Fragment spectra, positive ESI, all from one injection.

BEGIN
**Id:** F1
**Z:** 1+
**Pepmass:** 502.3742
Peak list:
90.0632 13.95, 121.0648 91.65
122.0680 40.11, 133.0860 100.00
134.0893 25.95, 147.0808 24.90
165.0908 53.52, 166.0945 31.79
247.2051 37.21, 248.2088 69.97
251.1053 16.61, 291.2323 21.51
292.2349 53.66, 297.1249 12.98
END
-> Ion formula C27H52NO7+; adduct and structure open. (p = 0.95). Elutes at 15.3 min.

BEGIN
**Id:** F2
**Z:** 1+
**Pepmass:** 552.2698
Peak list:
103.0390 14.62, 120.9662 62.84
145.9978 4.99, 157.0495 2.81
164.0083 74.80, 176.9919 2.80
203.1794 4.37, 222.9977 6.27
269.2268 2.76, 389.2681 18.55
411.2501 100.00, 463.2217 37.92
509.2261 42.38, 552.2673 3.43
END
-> C26H44NNaO8P+; most likely C26H44NO8P as [M+Na]+. No structure assigned. Likely class: Glycerophospholipids. (p = 0.98). Elutes at 15.5 min.
Chance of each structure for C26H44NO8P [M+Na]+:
- 14% CCCCCC=CCC=CCC=CCC=CCCCC(=O)OC(COC=O)COP(=O)(O)OCCN (in silico)
- 6% CCCCCC=CCC=CCC=CCC=CCCCC(=O)OCC(COP(=O)(O)OCCN)OC=O (in silico)
- 80% not listed

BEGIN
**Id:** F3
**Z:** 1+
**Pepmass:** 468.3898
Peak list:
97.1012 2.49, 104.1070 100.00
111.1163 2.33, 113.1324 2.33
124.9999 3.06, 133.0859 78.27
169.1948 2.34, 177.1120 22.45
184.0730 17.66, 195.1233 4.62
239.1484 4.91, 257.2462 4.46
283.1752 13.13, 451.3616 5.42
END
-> Ion formula C24H54NO7+; adduct and structure open. Likely class: Organooxygen compounds. (p = 1.00). Elutes at 17.6 min.

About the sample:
Species: Homo sapiens
Mass spectrometer: LTQ Orbitrap Velos
Study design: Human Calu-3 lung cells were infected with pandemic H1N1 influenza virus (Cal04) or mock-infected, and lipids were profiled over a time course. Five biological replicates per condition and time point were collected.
Run details: treatment: mock infection; time: 7 h; extract: MPLEx chloroform/methanol, organic phase (lipids); method: lipidomics LC-MS/MS, positive mode, C18 column, LTQ Orbitrap Velos; material: cultured lung cells, lipid extract; strain: Calu-3
Project: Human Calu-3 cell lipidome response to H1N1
